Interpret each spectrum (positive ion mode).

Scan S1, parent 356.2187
1) 100.112	4 <C6H14N+>
2) 129.066	13 <C5H9N2O2+>
3) 132.102	100 <C6H14NO2+>
4) 133.105	5
5) 169.134	2
6) 169.170	6 <C10H21N2+>
7) 183.186	5 <C11H23N2+>
8) 197.129	79 <C10H17N2O2+>
9) 197.165	10 <C11H21N2O+>
10) 198.132	4
11) 211.181	7 <C12H23N2O+>
12) 225.124	6 <C11H17N2O3+>
13) 225.160	3
14) 243.171	2
Annotation: Ion C17H30N3O5+, likely [M+H]+ of C17H29N3O5; structure open. tR 3.4 min.

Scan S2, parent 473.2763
1) 120.081	37 <C8H10N+>
2) 126.055	14 <C6H8NO2+>
3) 183.149	13 <C10H19N2O+>
4) 195.113	12 <C10H15N2O2+>
5) 211.144	18 <C11H19N2O2+>
6) 217.134	40 <C13H17N2O+>
7) 229.155	33 <C11H21N2O3+>
8) 245.129	65 <C14H17N2O2+>
9) 263.140	19 <C14H19N2O3+>
10) 279.171	24 <C15H23N2O3+>
11) 342.182	15 <C19H24N3O3+>
12) 360.193	32 <C19H26N3O4+>
13) 376.224	50 <C20H30N3O4+>
14) 473.277	100 <precursor>
Annotation: Ion C25H37N4O5+, likely [M+H]+ of C25H36N4O5; structure open. tR 3.4 min.
Candidates for C25H36N4O5 [M+H]+, with the chance of each: CCC(C)C(NC(=O)C(Cc1ccccc1)NC(=O)C1CCCN1C(=O)C1CCCN1)C(=O)O (in silico) 0.06; CC(C)CC(NC(=O)C(Cc1ccccc1)NC(=O)C1CCCN1C(=O)C1CCCN1)C(=O)O (in silico) 0.05; none of these 0.89

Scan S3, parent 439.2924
1) 183.149	24 <C10H19N2O+>
2) 184.153	2
3) 211.144	20 <C11H19N2O2+>
4) 215.139	3
5) 229.155	100 <C11H21N2O3+>
6) 230.159	7
7) 326.208	24 <C16H28N3O4+>
8) 327.211	2
9) 439.293	3 <precursor>
Annotation: Ion C22H39N4O5+, likely [M+H]+ of C22H38N4O5; structure open. Class: Polypeptides. tR 3.4 min.
Candidates for C22H38N4O5 [M+H]+, with the chance of each: CC(C)CC(N)C(=O)N1CCCC1C(=O)N1CCCC1C(=O)NC(CC(C)C)C(=O)O 0.13; CCC(C)C(N)C(=O)N1CCCC1C(=O)N1CCCC1C(=O)NC(CC(C)C)C(=O)O (in silico) 0.06; CCC(C)C(N)C(=O)N1CCCC1C(=O)N1CCCC1C(=O)NC(C(=O)O)C(C)CC (in silico) 0.05; CCC(C)C(NC(=O)C1CCCN1C(=O)C1CCCN1C(=O)C(N)CC(C)C)C(=O)O (in silico) 0.04; none of these 0.72

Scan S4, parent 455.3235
1) 116.071	3
2) 126.055	3
3) 183.149	69 <C10H19N2O+>
4) 184.153	4
5) 211.144	100 <C11H19N2O2+>
6) 212.148	6
7) 223.144	3
8) 224.148	3
9) 229.155	4 <C11H21N2O3+>
10) 245.186	12 <C12H25N2O3+>
11) 324.229	13 <C17H30N3O3+>
12) 342.239	61 <C17H32N3O4+>
13) 343.243	7
14) 455.323	19 <precursor>
Annotation: Ion C23H43N4O5+, likely [M+H]+ of C23H42N4O5; structure open. tR 3.4 min.

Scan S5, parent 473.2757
1) 120.081	2
2) 183.149	2
3) 200.092	3
4) 217.134	18 <C13H17N2O+>
5) 228.087	2
6) 229.155	100 <C11H21N2O3+>
7) 230.159	8
8) 245.129	11 <C14H17N2O2+>
9) 376.223	3
10) 473.276	3 <precursor>
Annotation: Ion C25H37N4O5+, likely [M+H]+ of C25H36N4O5; structure open. Class: Polypeptides. tR 3.6 min.
Candidates for C25H36N4O5 [M+H]+, with the chance of each: CCC(C)C(NC(=O)C1CCCN1C(=O)C(Cc1ccccc1)NC(=O)C1CCCN1)C(=O)O (in silico) 0.19; CC(C)CC(NC(=O)C1CCCN1C(=O)C(Cc1ccccc1)NC(=O)C1CCCN1)C(=O)O (in silico) 0.03; none of these 0.78

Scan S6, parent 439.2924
1) 126.055	6 <C6H8NO2+>
2) 183.149	50 <C10H19N2O+>
3) 188.071	13 <C11H10NO2+>
4) 195.113	5 <C10H15N2O2+>
5) 211.144	56 <C11H19N2O2+>
6) 212.147	3
7) 229.155	73 <C11H21N2O3+>
8) 230.158	5
9) 279.207	3
10) 308.197	7 <C16H26N3O3+>
11) 326.208	100 <C16H28N3O4+>
12) 327.211	9
13) 393.286	9 <C21H37N4O3+>
14) 439.292	8 <precursor>
Annotation: Ion C22H39N4O5+, likely [M+H]+ of C22H38N4O5; structure open. Class: Polypeptides. tR 3.6 min.
Candidates for C22H38N4O5 [M+H]+, with the chance of each: CC(C)CC(N)C(=O)N1CCCC1C(=O)N1CCCC1C(=O)NC(CC(C)C)C(=O)O 0.09; CCC(C)C(N)C(=O)N1CCCC1C(=O)N1CCCC1C(=O)NC(CC(C)C)C(=O)O (in silico) 0.07; CCC(C)C(NC(=O)C1CCCN1C(=O)C1CCCN1C(=O)C(N)CC(C)C)C(=O)O (in silico) 0.04; CCC(C)C(N)C(=O)N1CCCC1C(=O)N1CCCC1C(=O)NC(C(=O)O)C(C)CC (in silico) 0.04; none of these 0.76

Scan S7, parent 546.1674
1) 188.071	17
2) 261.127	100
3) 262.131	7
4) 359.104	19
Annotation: No confident match or formula. tR 3.7 min.

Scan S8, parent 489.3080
1) 120.081	24 <C8H10N+>
2) 133.086	14
3) 183.149	52 <C10H19N2O+>
4) 211.144	78 <C11H19N2O2+>
5) 217.134	86 <C13H17N2O+>
6) 218.137	7
7) 245.129	100 <C14H17N2O2+>
8) 245.186	21 <C12H25N2O3+>
9) 246.132	9
10) 342.239	55 <C17H32N3O4+>
11) 343.243	6
12) 358.213	24 <C20H28N3O3+>
13) 376.223	10 <C20H30N3O4+>
14) 489.308	24 <precursor>
Annotation: Ion C26H41N4O5+, likely [M+H]+ of C26H40N4O5; structure open. tR 3.7 min.

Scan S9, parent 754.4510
1) 169.134	6 <C9H17N2O+>
2) 195.113	2
3) 197.129	18 <C10H17N2O2+>
4) 263.139	25 <C14H19N2O3+>
5) 296.197	33 <C15H26N3O3+>
6) 297.200	3
7) 360.192	100
8) 361.195	13
9) 367.271	8
10) 393.250	2
11) 395.266	8
12) 459.259	2
13) 492.319	3
Annotation: Composition C39H60N7O8+; not identified further. tR 3.8 min.

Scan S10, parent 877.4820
1) 686.385	6
2) 730.411	6 <C34H57N7NaO9+>
3) 833.453	71
4) 834.457	16
5) 859.468	3 <C43H64N8NaO9+>
6) 877.480	100 <precursor>
Annotation: Ion C43H66N8NaO10+, likely [M+Na]+ of C43H66N8O10; structure open. tR 3.8 min.

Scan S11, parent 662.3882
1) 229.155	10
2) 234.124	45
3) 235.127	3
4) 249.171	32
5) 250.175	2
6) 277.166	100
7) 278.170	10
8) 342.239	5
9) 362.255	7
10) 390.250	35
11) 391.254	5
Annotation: No annotation. tR 3.9 min.

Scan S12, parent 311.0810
1) 108.044	8 <C6H6NO+>
2) 123.080	1
3) 155.069	1
4) 156.011	34 <C6H6NO2S+>
5) 156.077	31 <C6H10N3O2+>
6) 157.015	1
7) 157.080	2
8) 218.023	9 <C6H8N3O4S+>
9) 225.102	1
10) 230.080	1
11) 236.034	1
12) 245.103	14 <C12H13N4O2+>
13) 246.107	1
14) 311.081	100 <precursor>
Annotation: Sulfadimethoxine, C12H14N4O4S, [M+H]+, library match (level 2). SMILES COc1cc(NS(=O)(=O)c2ccc(N)cc2)nc(OC)n1. (Benzenoids / Benzene and substituted derivatives). tR 3.9 min.

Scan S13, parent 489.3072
1) 120.081	28 <C8H10N+>
2) 183.149	55 <C10H19N2O+>
3) 211.144	77 <C11H19N2O2+>
4) 217.134	77 <C13H17N2O+>
5) 245.129	100 <C14H17N2O2+>
6) 245.186	21 <C12H25N2O3+>
7) 246.132	7
8) 263.139	7 <C14H19N2O3+>
9) 279.172	6 <C15H23N2O3+>
10) 342.239	53 <C17H32N3O4+>
11) 343.242	6
12) 358.213	28 <C20H28N3O3+>
13) 376.223	19 <C20H30N3O4+>
14) 489.307	26 <precursor>
Annotation: Ion C26H41N4O5+, likely [M+H]+ of C26H40N4O5; structure open. Class: Polypeptides. tR 3.9 min.

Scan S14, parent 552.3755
1) 183.149	27 <C10H19N2O+>
2) 211.144	49 <C11H19N2O2+>
3) 212.148	3
4) 229.155	100 <C11H21N2O3+>
5) 230.159	7
6) 324.228	14 <C17H30N3O3+>
7) 342.239	14 <C17H32N3O4+>
8) 439.293	3
9) 552.376	9 <precursor>
Annotation: Ion C28H50N5O6+, likely [M+H]+ of C28H49N5O6; structure open. Class: Carboxylic acids and derivatives. tR 3.9 min.
Candidates for C28H49N5O6 [M+H]+, with the chance of each: CC(C)CC(N)C(=O)N1CCCC1C(=O)NC(CC(C)C)C(=O)N1CCCC1C(=O)NC(CC(C)C)C(=O)O 0.33; CCC(C)C(N)C(=O)N1CCCC1C(=O)NC(C(=O)N1CCCC1C(=O)NC(C(=O)O)C(C)CC)C(C)CC (in silico) 0.10; none of these 0.57

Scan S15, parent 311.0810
1) 108.044	7 <C6H6NO+>
2) 123.042	1
3) 123.080	1
4) 154.061	1
5) 155.069	2
6) 156.011	33 <C6H6NO2S+>
7) 156.077	33 <C6H10N3O2+>
8) 157.015	1
9) 157.080	1
10) 181.084	1
11) 218.023	8 <C6H8N3O4S+>
12) 236.034	1
13) 245.104	14 <C12H13N4O2+>
14) 311.081	100 <precursor>
Annotation: C12H14N4O4S, seen as [M+H]+. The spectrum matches Sulfadimethoxine, COc1cc(NS(=O)(=O)c2ccc(N)cc2)nc(OC)n1 (MSI level 2). Belongs to Benzenoids / Benzene and substituted derivatives. tR 4.0 min.

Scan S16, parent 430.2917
1) 130.050	48 <C5H8NO3+>
2) 147.077	100 <C5H11N2O3+>
3) 148.080	3
4) 256.227	40 <C15H30NO2+>
5) 257.231	3
6) 284.222	5 <C16H30NO3+>
Annotation: Ion C21H40N3O6+, likely [M+H]+ of C21H39N3O6; structure open. tR 5.1 min.
Candidates for C21H39N3O6 [M+H]+, with the chance of each: CCCCCCCC(O)CC(=O)NC(CC(C)C)C(=O)NC(CCC(N)=O)C(=O)O 0.30; CCCCCCCC(O)CC(=O)NC(C(=O)NC(CCC(N)=O)C(=O)O)C(C)CC (in silico) 0.06; none of these 0.64

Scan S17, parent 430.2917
1) 101.071	3
2) 120.081	3
3) 130.050	54 <C5H8NO3+>
4) 147.077	100 <C5H11N2O3+>
5) 148.080	4
6) 256.227	38 <C15H30NO2+>
7) 257.230	5
8) 271.108	2
9) 284.222	3
Annotation: Ion C21H40N3O6+, likely [M+H]+ of C21H39N3O6; structure open. tR 5.2 min.
Candidates for C21H39N3O6 [M+H]+, with the chance of each: CCCCCCCC(O)CC(=O)NC(CC(C)C)C(=O)NC(CCC(N)=O)C(=O)O 0.30; CCCCCCCC(O)CC(=O)NC(C(=O)NC(CCC(N)=O)C(=O)O)C(C)CC (in silico) 0.06; none of these 0.64

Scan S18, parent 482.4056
1) 133.086	100
2) 134.089	3
3) 151.097	3
4) 177.112	33
5) 195.123	8 <C8H19O5+>
6) 221.139	2
7) 239.149	8 <C10H23O6+>
8) 283.175	68 <C12H27O7+>
9) 284.179	5
Annotation: Ion C25H56NO7+, likely [M+NH4]+ of C25H52O7; structure open. Class: Organooxygen compounds. tR 8.0 min.
Candidates for C25H52O7 [M+NH4]+, with the chance of each: CCCCCCCCCCCCCOCCOCCOCCOCCOCCOCCO 0.24; CCCCCCCCCCCC(C)OCCOCCOCCOCCOCCOCCO (in silico) 0.08; none of these 0.68

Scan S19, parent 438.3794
1) 133.086	100
2) 134.089	3
3) 151.097	10 <C6H15O4+>
4) 177.112	16
5) 195.123	9 <C8H19O5+>
6) 239.149	96 <C10H23O6+>
7) 240.153	6
Annotation: Ion C23H52NO6+, likely [M+NH4]+ of C23H48O6; structure open. Class: Organooxygen compounds. tR 8.0 min.
Candidates for C23H48O6 [M+NH4]+, with the chance of each: 2-[2-[2-[2-(2-tridecoxyethoxy)ethoxy]ethoxy]ethoxy]ethanol, CCCCCCCCCCCCCOCCOCCOCCOCCOCCO 0.13; CCCCCCCCCCCC(C)OCCOCCOCCOCCOCCO (in silico) 0.12; none of these 0.75

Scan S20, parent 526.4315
1) 109.101	3
2) 113.060	3
3) 123.042	3
4) 123.080	4 <C8H11O+>
5) 133.086	100
6) 134.089	4
7) 177.112	27
8) 195.122	2
9) 209.078	3
10) 221.138	4
11) 239.149	6 <C10H23O6+>
12) 283.176	6 <C12H27O7+>
13) 327.202	28 <C14H31O8+>
14) 328.204	3
Annotation: Ion C27H60NO8+, likely [M+NH4]+ of C27H56O8; structure open. Class: Organooxygen compounds. tR 8.1 min.
Candidates for C27H56O8 [M+NH4]+, with the chance of each: CCCCCCCCCCCCCOCCOCCOCCOCCOCCOCCOCCO 0.17; CCCCCCCCCCCC(C)OCCOCCOCCOCCOCCOCCOCCO (in silico) 0.09; none of these 0.74

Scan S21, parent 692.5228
1) 109.101	8 <C8H13+>
2) 123.117	5 <C9H15+>
3) 137.132	3
4) 239.237	13 <C16H31O+>
5) 282.280	3
6) 313.275	3
7) 550.493	4
8) 551.504	100 <C35H67O4+>
9) 552.507	33
Annotation: PE 32:0, C37H74NO8P, [M+H]+; phosphatidylethanolamine by its class-specific fragments. tR 8.3 min.

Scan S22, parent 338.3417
1) 107.086	20 <C8H11+>
2) 109.101	34 <C8H13+>
3) 111.080	21
4) 111.117	34 <C8H15+>
5) 114.092	19 <C6H12NO+>
6) 121.101	21 <C9H13+>
7) 123.117	21 <C9H15+>
8) 135.117	35 <C10H15+>
9) 149.133	32 <C11H17+>
10) 209.079	28
11) 298.311	22
12) 303.305	58 <C22H39+>
13) 321.316	52 <C22H41O+>
14) 338.342	100 <precursor>
Annotation: C22H43NO, [M+H]+: FA 22:1 amide or an isomer (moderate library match). Compound class: fatty acid amide. tR 8.5 min.

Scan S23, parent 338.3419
1) 107.086	13
2) 109.101	28 <C8H13+>
3) 111.080	16
4) 111.117	33 <C8H15+>
5) 114.091	20 <C6H12NO+>
6) 121.101	26 <C9H13+>
7) 123.117	16 <C9H15+>
8) 128.107	16 <C7H14NO+>
9) 135.117	34 <C10H15+>
10) 149.133	29 <C11H17+>
11) 163.148	18 <C12H19+>
12) 303.305	56 <C22H39+>
13) 321.316	56 <C22H41O+>
14) 338.342	100 <precursor>
Annotation: FA 22:1 amide, C22H43NO, [M+H]+ (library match). tR 8.8 min.

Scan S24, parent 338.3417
1) 107.085	13
2) 109.101	30 <C8H13+>
3) 111.080	18
4) 111.117	32 <C8H15+>
5) 114.091	25 <C6H12NO+>
6) 121.101	31 <C9H13+>
7) 123.117	26 <C9H15+>
8) 125.096	18
9) 135.117	46 <C10H15+>
10) 149.133	37 <C11H17+>
11) 163.148	25 <C12H19+>
12) 303.305	53 <C22H39+>
13) 321.316	56 <C22H41O+>
14) 338.342	100 <precursor>
Annotation: C22H43NO, [M+H]+: FA 22:1 amide or an isomer (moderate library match). tR 9.0 min.

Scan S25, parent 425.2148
1) 123.042	100 <C5H8NaO2+>
2) 137.057	60 <C6H10NaO2+>
3) 177.089	19 <C9H14NaO2+>
4) 179.068	26 <C8H12NaO3+>
5) 179.104	15 <C9H16NaO2+>
6) 181.084	42 <C8H14NaO3+>
7) 193.083	22 <C9H14NaO3+>
8) 195.099	28 <C9H16NaO3+>
9) 209.078	16 <C9H14NaO4+>
10) 223.094	13 <C10H16NaO4+>
11) 235.130	13 <C12H20NaO3+>
12) 237.110	64 <C11H18NaO4+>
13) 295.152	45 <C14H24NaO5+>
14) 425.214	83 <precursor>
Annotation: Ion C20H34NaO8+, likely [M+Na]+ of C20H34O8; structure open. tR 10.3 min.

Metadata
Organism or sample type: Pseudomonas sp. GM24
Acquired on: Q Exactive
Study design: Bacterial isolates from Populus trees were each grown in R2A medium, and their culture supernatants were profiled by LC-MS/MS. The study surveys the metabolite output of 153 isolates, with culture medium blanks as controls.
This injection: method: C18 reverse phase, positive mode, Q Exactive; strain: Pseudomonas sp. GM24; extract: methanol-water (1:1); material: culture supernatant; medium: R2A
Project: Populus trees 153 microbial isolates
Tags: Populus tree, Plant-microbiome
Repository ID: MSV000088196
